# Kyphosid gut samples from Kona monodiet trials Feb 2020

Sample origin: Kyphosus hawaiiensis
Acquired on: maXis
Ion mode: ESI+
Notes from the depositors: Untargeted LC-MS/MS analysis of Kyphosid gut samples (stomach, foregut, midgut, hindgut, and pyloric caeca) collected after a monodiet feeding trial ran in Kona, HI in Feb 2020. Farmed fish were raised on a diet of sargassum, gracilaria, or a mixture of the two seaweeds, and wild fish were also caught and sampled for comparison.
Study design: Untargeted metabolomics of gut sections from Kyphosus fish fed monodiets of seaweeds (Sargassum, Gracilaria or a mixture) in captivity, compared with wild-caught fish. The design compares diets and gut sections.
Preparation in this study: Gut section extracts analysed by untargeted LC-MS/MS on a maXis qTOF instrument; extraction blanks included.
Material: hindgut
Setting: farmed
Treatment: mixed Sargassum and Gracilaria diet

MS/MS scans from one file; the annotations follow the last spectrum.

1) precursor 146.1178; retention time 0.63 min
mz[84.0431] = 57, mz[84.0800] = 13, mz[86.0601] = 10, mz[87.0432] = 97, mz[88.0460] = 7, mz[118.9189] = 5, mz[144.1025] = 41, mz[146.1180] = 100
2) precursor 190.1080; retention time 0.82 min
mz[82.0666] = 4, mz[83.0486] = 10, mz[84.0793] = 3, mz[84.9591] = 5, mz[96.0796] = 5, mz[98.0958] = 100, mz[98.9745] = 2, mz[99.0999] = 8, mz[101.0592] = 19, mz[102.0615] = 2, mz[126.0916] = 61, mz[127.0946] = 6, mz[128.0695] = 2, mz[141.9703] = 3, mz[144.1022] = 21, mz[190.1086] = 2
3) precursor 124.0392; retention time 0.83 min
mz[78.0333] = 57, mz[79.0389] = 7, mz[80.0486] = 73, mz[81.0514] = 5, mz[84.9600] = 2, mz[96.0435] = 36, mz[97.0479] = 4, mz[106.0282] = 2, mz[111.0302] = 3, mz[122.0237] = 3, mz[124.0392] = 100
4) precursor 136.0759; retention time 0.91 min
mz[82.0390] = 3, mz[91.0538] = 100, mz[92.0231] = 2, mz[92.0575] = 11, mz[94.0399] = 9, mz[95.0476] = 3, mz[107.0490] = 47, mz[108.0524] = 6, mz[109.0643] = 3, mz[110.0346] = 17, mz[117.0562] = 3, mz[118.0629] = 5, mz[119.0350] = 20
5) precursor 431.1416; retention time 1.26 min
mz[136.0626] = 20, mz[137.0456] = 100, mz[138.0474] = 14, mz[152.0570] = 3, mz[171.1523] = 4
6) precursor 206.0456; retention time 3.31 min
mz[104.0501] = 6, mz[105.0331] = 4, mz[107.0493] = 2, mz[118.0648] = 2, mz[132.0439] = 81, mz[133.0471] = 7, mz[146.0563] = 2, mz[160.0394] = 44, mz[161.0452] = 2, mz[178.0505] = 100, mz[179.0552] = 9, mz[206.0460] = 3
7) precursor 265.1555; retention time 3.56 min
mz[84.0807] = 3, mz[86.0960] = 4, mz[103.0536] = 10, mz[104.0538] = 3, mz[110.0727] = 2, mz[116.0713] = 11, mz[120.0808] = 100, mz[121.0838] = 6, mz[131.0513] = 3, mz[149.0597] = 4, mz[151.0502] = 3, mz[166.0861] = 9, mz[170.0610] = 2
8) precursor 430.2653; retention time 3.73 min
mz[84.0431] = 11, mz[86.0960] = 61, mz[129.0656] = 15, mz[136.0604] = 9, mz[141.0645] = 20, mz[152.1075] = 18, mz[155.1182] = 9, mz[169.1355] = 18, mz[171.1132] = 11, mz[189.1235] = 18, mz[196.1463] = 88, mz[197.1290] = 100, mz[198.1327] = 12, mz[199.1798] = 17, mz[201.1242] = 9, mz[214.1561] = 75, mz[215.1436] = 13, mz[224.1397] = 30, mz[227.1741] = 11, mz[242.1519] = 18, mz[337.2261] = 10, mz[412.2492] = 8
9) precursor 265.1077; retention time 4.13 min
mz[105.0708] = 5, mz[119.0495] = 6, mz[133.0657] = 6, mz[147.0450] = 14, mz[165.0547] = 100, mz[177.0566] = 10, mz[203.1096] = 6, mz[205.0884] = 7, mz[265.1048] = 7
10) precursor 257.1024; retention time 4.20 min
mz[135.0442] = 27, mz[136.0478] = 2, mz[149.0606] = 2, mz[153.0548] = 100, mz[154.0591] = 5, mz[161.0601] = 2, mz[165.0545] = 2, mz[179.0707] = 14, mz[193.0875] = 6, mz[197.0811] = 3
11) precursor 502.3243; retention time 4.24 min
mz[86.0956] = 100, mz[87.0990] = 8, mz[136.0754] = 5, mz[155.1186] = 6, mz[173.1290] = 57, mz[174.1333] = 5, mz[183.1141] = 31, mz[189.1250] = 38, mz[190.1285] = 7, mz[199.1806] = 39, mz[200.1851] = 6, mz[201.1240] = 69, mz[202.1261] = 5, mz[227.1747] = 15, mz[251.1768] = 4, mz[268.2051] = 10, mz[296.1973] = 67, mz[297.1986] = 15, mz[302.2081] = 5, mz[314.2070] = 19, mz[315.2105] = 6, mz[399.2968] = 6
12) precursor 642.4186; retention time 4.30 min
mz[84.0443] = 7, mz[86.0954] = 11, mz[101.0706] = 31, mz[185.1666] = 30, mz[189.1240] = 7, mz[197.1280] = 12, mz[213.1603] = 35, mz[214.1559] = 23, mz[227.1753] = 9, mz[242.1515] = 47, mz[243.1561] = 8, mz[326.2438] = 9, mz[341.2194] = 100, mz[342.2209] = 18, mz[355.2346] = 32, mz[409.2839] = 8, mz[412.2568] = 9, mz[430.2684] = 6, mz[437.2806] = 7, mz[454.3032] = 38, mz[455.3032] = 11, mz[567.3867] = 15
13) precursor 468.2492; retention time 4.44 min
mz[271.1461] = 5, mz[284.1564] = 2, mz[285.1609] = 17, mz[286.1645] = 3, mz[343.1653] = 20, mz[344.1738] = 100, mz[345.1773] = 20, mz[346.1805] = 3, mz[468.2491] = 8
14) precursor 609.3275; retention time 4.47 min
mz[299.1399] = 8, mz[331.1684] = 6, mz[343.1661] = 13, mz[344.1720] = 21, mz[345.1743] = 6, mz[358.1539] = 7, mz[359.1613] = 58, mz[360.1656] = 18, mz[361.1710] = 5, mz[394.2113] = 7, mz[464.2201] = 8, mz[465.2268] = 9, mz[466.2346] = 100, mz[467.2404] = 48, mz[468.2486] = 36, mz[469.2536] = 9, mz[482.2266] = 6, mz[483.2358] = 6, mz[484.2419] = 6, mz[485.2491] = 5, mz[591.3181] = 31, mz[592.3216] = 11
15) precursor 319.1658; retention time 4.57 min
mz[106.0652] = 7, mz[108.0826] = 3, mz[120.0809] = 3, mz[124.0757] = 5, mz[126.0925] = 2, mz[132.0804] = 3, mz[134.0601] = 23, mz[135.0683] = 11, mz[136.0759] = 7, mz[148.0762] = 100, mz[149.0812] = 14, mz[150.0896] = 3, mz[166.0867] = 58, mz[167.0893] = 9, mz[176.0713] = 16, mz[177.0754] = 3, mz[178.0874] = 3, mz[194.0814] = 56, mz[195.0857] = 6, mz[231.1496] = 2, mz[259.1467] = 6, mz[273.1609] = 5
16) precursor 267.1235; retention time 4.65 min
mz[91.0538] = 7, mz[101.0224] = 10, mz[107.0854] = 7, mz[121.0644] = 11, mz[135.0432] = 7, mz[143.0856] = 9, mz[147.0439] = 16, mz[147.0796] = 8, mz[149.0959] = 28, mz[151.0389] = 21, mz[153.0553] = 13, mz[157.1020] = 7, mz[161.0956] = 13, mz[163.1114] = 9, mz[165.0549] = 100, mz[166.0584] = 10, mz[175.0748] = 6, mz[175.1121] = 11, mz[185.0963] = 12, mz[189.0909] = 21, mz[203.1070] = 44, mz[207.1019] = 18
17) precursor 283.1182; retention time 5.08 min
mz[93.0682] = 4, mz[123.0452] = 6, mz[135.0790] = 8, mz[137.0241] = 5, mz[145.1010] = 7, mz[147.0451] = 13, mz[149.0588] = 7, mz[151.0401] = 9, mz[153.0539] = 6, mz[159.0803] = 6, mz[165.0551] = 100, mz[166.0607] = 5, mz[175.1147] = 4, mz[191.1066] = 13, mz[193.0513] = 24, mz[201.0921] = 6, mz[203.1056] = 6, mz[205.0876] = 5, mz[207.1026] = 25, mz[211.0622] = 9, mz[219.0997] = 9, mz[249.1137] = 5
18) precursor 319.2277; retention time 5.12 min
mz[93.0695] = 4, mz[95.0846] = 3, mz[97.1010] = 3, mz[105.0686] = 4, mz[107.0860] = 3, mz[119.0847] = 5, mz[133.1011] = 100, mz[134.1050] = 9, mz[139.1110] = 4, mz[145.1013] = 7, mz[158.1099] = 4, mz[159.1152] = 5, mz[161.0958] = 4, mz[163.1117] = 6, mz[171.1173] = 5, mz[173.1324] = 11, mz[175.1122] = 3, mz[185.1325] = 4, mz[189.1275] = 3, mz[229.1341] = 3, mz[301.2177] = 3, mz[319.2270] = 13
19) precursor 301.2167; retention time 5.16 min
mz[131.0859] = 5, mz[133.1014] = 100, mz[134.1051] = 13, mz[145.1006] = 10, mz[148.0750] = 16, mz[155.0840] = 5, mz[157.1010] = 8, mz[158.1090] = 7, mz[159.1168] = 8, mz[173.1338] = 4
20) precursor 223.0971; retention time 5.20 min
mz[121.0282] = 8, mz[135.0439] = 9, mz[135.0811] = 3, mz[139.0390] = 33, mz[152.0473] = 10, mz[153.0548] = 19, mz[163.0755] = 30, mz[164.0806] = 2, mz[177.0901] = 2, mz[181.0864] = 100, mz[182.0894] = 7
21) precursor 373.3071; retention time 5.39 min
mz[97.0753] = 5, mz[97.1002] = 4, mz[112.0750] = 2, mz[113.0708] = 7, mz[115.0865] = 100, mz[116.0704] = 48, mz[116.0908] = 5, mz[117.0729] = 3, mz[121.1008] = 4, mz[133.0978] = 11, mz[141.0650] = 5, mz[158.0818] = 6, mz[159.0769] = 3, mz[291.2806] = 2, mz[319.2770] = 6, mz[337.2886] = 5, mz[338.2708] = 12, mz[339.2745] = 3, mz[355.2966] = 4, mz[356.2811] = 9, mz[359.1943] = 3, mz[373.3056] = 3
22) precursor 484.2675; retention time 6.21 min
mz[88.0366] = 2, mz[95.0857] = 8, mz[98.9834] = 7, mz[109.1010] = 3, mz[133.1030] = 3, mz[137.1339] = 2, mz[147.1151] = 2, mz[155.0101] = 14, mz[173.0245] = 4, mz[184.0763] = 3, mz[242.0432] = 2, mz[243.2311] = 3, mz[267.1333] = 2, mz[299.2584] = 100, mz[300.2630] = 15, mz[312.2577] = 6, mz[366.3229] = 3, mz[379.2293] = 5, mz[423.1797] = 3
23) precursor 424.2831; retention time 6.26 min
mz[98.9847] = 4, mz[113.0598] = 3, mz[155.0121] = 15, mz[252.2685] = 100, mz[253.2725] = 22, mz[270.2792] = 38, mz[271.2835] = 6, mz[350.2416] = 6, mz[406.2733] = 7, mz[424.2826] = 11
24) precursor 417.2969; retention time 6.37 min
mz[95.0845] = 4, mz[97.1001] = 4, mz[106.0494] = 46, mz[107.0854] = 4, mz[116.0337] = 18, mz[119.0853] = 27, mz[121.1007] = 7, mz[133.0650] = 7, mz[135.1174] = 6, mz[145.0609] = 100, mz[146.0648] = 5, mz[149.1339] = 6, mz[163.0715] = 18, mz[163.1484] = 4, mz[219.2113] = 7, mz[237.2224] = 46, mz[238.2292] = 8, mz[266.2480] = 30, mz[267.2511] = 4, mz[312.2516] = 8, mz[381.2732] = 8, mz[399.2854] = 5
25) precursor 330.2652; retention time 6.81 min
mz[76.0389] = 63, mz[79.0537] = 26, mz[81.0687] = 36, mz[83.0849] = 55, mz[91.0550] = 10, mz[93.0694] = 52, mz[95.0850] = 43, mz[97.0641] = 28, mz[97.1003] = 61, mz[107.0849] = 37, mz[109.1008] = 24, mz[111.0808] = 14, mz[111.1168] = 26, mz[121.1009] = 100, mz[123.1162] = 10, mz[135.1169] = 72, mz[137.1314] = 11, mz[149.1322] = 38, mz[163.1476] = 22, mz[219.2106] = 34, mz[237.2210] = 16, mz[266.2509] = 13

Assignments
1 (146.1178): Ion formula C7H16NO2+; adduct and structure open.
Peak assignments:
  m/z 84.0800 C5H10N+ (C2H6O2 lost)
  m/z 86.0601 C4H8NO+ (C3H8O lost)
  m/z 87.0432 C4H7O2+ (C3H9N lost)
  m/z 146.1180 C7H16NO2+ precursor
2 (190.1080): Ion formula C8H16NO4+; adduct and structure open.
Peak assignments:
  m/z 83.0486 C5H7O+
  m/z 98.0958 C6H12N+ (C2H4O4 lost)
  m/z 101.0592 C5H9O2+ (C3H7NO2 lost)
  m/z 126.0916 C7H12NO+ (CH2O2 + H2O lost)
  m/z 144.1022 C7H14NO2+ (CH2O2 lost)
  m/z 190.1086 C8H16NO4+ precursor
3 (124.0392): Neutral formula C6H5NO2 ([M+H]+); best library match nicotinic acid, SMILES O=C(O)c1cccnc1. Ambiguous: Isonicotinic acid (O=C(O)c1ccncc1) fits too.
Peak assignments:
  m/z 78.0333 C5H4N+ (CH2O2 lost)
  m/z 80.0486 C5H6N+ (CO2 lost)
  m/z 96.0435 C5H6NO+ (CO lost)
  m/z 106.0282 C6H4NO+ (H2O lost)
  m/z 124.0392 C6H6NO2+ precursor
4 (136.0759): Ion formula C8H10NO+; adduct and structure open. May be an in-source fragment.
Peak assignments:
  m/z 91.0538 C7H7+ (CH3NO lost)
  m/z 107.0490 C7H7O+ (CH3N lost)
5 (431.1416): Ion C16H23N4O10+, likely [M+H]+ of C16H22N4O10; structure open.
Peak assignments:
  m/z 136.0626 C7H8N2O+•
  m/z 137.0456 C5H5N4O+
6 (206.0456): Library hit: xanthurenic acid; C10H7NO4; [M+H]+; c1(C(=O)O)cc(=O)c2cccc(O)c2[nH]1.
Peak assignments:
  m/z 104.0501 C7H6N+
  m/z 132.0439 C8H6NO+ (C2H2O3 lost)
  m/z 160.0394 C9H6NO2+ (CH2O2 lost)
  m/z 178.0505 C9H8NO3+ (CO lost)
  m/z 206.0460 C10H8NO4+ precursor
7 (265.1555): Ion C14H21N2O3+, likely [M+H]+ of C14H20N2O3; structure open.
Peak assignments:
  m/z 86.0960 C5H12N+
  m/z 103.0536 C8H7+
  m/z 116.0713 C5H10NO2+
  m/z 120.0808 C8H10N+
  m/z 166.0861 C9H12NO2+ (C5H9NO lost)
8 (430.2653): Ion C19H36N5O6+, likely [M+H]+ of C19H35N5O6; structure open.
Peak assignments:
  m/z 86.0960 C5H12N+
  m/z 129.0656 C5H9N2O2+
  m/z 136.0604 C4H10NO4+
  m/z 152.1075 C9H14NO+
  m/z 155.1182 C8H15N2O+
  m/z 171.1132 C8H15N2O2+
  m/z 189.1235 C8H17N2O3+
  m/z 197.1290 C10H17N2O2+
  m/z 199.1798 C11H23N2O+
  m/z 201.1242 C9H17N2O3+
  m/z 215.1436 C15H19O+
  m/z 224.1397 C11H18N3O2+
Ranked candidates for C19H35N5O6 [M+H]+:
  CC(C)CC(NC(=O)C(N)CCC(N)=O)C(=O)NC(CC(C)C)C(=O)NCC(=O)O, p=15%
  other, p=85%
9 (265.1077): No confident match or formula.
10 (257.1024): Ion formula C12H17O6+; adduct and structure open. This ion alone may not settle the call.
Peak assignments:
  m/z 135.0442 C8H7O2+
  m/z 153.0548 C8H9O3+
  m/z 179.0707 C10H11O3+ (C2H6O3 lost)
11 (502.3243): Ion C23H44N5O7+, likely [M+H]+ of C23H43N5O7; structure open.
Peak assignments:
  m/z 86.0956 C5H12N+
  m/z 136.0754 C8H10NO+
  m/z 155.1186 C8H15N2O+
  m/z 173.1290 C8H17N2O2+
  m/z 189.1250 C11H15N3+•
  m/z 199.1806 C11H23N2O+
  m/z 201.1240 C9H17N2O3+
  m/z 227.1747 C12H23N2O2+
  m/z 268.2051 C19H26N+
  m/z 296.1973 C15H26N3O3+
  m/z 302.2081 C14H28N3O4+
  m/z 314.2070 C15H28N3O4+
  m/z 399.2968 C20H39N4O4+
12 (642.4186): Ion C30H56N7O8+, likely [M+H]+ of C30H55N7O8; structure open.
Peak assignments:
  m/z 84.0443 C4H6NO+
  m/z 86.0954 C5H12N+
  m/z 101.0706 C4H9N2O+
  m/z 189.1240 C8H17N2O3+
  m/z 197.1280 C10H17N2O2+
  m/z 213.1603 C11H21N2O2+
  m/z 227.1753 C12H23N2O2+
  m/z 326.2438 C17H32N3O3+
  m/z 355.2346 C17H31N4O4+
  m/z 437.2806 C27H37N2O3+
  m/z 454.3032 C22H40N5O5+
  m/z 567.3867 C28H51N6O6+ (C2H5NO2 lost)
13 (468.2492): Ion formula C26H34N3O5+; adduct and structure open. May be an in-source fragment.
Peak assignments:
  m/z 343.1653 C19H23N2O4+
  m/z 344.1738 C19H24N2O4+•
  m/z 468.2491 C26H34N3O5+ precursor
14 (609.3275): Ion C33H45N4O7+, likely [M+H]+ of C33H44N4O7; structure open.
Peak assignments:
  m/z 299.1399 C17H19N2O3+
  m/z 331.1684 C23H23O2+
  m/z 343.1661 C19H23N2O4+
  m/z 344.1720 C19H24N2O4+•
  m/z 358.1539 C22H20N3O2+
  m/z 359.1613 C19H23N2O5+
  m/z 394.2113 C23H28N3O3+
  m/z 464.2201 C31H30NO3+
  m/z 465.2268 C28H33O6+
  m/z 468.2486 C26H34N3O5+
  m/z 482.2266 C26H32N3O6+
  m/z 484.2419 C26H34N3O6+
  m/z 591.3181 C33H43N4O6+ (H2O lost)
15 (319.1658): Ion C17H23N2O4+, likely [M+H]+ of C17H22N2O4; structure open.
Peak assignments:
  m/z 106.0652 C7H8N+
  m/z 124.0757 C7H10NO+
  m/z 134.0601 C8H8NO+
  m/z 135.0683 C8H9NO+•
  m/z 136.0759 C8H10NO+
  m/z 148.0762 C9H10NO+
  m/z 166.0867 C9H12NO2+
  m/z 176.0713 C10H10NO2+
  m/z 194.0814 C10H12NO3+
16 (267.1235): Ion formula C14H19O5+; adduct and structure open.
Peak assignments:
  m/z 91.0538 C7H7+
  m/z 101.0224 C4H5O3+
  m/z 107.0854 C8H11+
  m/z 121.0644 C8H9O+
  m/z 135.0432 C8H7O2+
  m/z 143.0856 C11H11+
  m/z 147.0439 C9H7O2+
  m/z 147.0796 C10H11O+
  m/z 149.0959 C10H13O+
  m/z 151.0389 C8H7O3+
  m/z 153.0553 C8H9O3+
  m/z 157.1020 C12H13+
  m/z 161.0956 C11H13O+
  m/z 163.1114 C11H15O+
  m/z 165.0549 C9H9O3+
  m/z 175.0748 C11H11O2+ (C3H8O3 lost)
  m/z 175.1121 C12H15O+ (C2H4O4 lost)
  m/z 185.0963 C13H13O+ (CH6O4 lost)
  m/z 189.0909 C12H13O2+ (C2H6O3 lost)
  m/z 203.1070 C13H15O2+ (CH2O2 + H2O lost)
  m/z 207.1019 C12H15O3+ (C2H4O2 lost)
17 (283.1182): Ion formula C14H19O6+; adduct and structure open.
Peak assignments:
  m/z 137.0241 C7H5O3+
  m/z 145.1010 C11H13+
  m/z 149.0588 C9H9O2+
  m/z 153.0539 C8H9O3+
  m/z 159.0803 C11H11O+
  m/z 165.0551 C9H9O3+
  m/z 191.1066 C12H15O2+ (C2H4O4 lost)
  m/z 203.1056 C13H15O2+ (CH4O4 lost)
18 (319.2277): Ion formula C20H31O3+; adduct and structure open.
Peak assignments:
  m/z 93.0695 C7H9+
  m/z 119.0847 C9H11+
  m/z 133.1011 C10H13+
  m/z 145.1013 C11H13+
  m/z 163.1117 C11H15O+
  m/z 171.1173 C13H15+
  m/z 173.1324 C13H17+
  m/z 319.2270 C20H31O3+ precursor
19 (301.2167): Ion formula C20H29O2+; adduct and structure open. Class: Prenol lipids.
Peak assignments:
  m/z 131.0859 C10H11+
  m/z 133.1014 C10H13+
  m/z 145.1006 C11H13+
  m/z 157.1010 C12H13+
  m/z 159.1168 C12H15+
20 (223.0971): Ion formula C12H15O4+; adduct and structure open.
Peak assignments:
  m/z 121.0282 C7H5O2+
  m/z 135.0439 C8H7O2+ (C4H8O2 lost)
  m/z 139.0390 C7H7O3+ (C5H8O lost)
  m/z 152.0473 C8H8O3+•
  m/z 153.0548 C8H9O3+ (C4H6O lost)
  m/z 163.0755 C10H11O2+ (C2H4O2 lost)
  m/z 181.0864 C10H13O3+ (C2H2O lost)
Ranked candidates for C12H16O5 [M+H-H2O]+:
  CMPF, CCCc1oc(CCC(=O)O)c(C(=O)O)c1C, p=30%
  other, p=70%
21 (373.3071): Ion C20H41N2O4+, likely [M+H]+ of C20H40N2O4; structure open. Class: Carboxylic acids and derivatives.
Peak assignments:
  m/z 97.0753 C5H9N2+
  m/z 113.0708 C5H9N2O+
  m/z 115.0865 C5H11N2O+
  m/z 116.0704 C5H10NO2+
  m/z 121.1008 C9H13+
  m/z 133.0978 C5H13N2O2+
  m/z 141.0650 C6H9N2O2+
  m/z 158.0818 C7H12NO3+
  m/z 355.2966 C20H39N2O3+ (H2O lost)
  m/z 373.3056 C20H41N2O4+ precursor
Ranked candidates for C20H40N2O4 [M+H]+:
  CCCCCCCCCCCCC(O)CC(=O)NC(CCCN)C(=O)O (in silico), p=18%
  other, p=82%
22 (484.2675): Ion formula C21H43NO9P+; adduct and structure open. Class: Glycerophospholipids.
Peak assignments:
  m/z 95.0857 C7H11+
  m/z 98.9834 H4O4P+
  m/z 155.0101 C3H8O5P+
  m/z 299.2584 C18H35O3+
23 (424.2831): Ion C20H43NO6P+, likely [M+H]+ of C20H42NO6P; structure open.
Peak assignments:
  m/z 98.9847 H4O4P+
  m/z 252.2685 C17H34N+
  m/z 270.2792 C17H36NO+
  m/z 406.2733 C20H41NO5P+ (H2O lost)
  m/z 424.2826 C20H43NO6P+ precursor
24 (417.2969): Ion C21H41N2O6+, likely [M+H]+ of C21H40N2O6; structure open.
Peak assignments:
  m/z 106.0494 C3H8NO3+
  m/z 107.0854 C8H11+
  m/z 116.0337 C4H6NO3+
  m/z 119.0853 C9H11+
  m/z 121.1007 C9H13+
  m/z 133.0650 C9H9O+
  m/z 135.1174 C10H15+
  m/z 145.0609 C5H9N2O3+
  m/z 163.0715 C5H11N2O4+
  m/z 219.2113 C16H27+
  m/z 266.2480 C17H32NO+
  m/z 312.2516 C18H34NO3+
  m/z 381.2732 C21H37N2O4+ (2 H2O lost)
  m/z 399.2854 C21H39N2O5+ (H2O lost)
Ranked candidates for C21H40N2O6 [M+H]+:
  CCCCCCCCCCCCCC(O)CC(=O)NCC(=O)NC(CO)C(=O)O (in silico), p=13%
  CC(C)CCCCCCCCCCC(O)CC(=O)NCC(=O)NC(CO)C(=O)O (in silico), p=7%
  other, p=80%
25 (330.2652): Ion C18H36NO4+, likely [M+H]+ of C18H35NO4; structure open. Class: Carboxylic acids and derivatives.
Peak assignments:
  m/z 76.0389 C2H6NO2+
  m/z 79.0537 C6H7+
  m/z 83.0849 C6H11+
  m/z 91.0550 C7H7+
  m/z 93.0694 C7H9+
  m/z 95.0850 C7H11+
  m/z 97.0641 C6H9O+
  m/z 97.1003 C7H13+
  m/z 107.0849 C8H11+
  m/z 109.1008 C8H13+
  m/z 111.0808 C7H11O+
  m/z 111.1168 C8H15+
  m/z 121.1009 C9H13+
  m/z 123.1162 C9H15+
  m/z 135.1169 C10H15+
  m/z 137.1314 C10H17+
  m/z 149.1322 C11H17+
  m/z 163.1476 C12H19+
  m/z 219.2106 C16H27+
  m/z 237.2210 C16H29O+ (C2H7NO3 lost)
Ranked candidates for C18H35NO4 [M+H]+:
  3-hydroxyhexadecanoyl glycine, CCCCCCCCCCCCCC(O)CC(=O)NCC(=O)O, p=30%
  O=C(O)CNC(=O)CCCCCCCCCCCCCCCO (in silico), p=3%
  other, p=67%
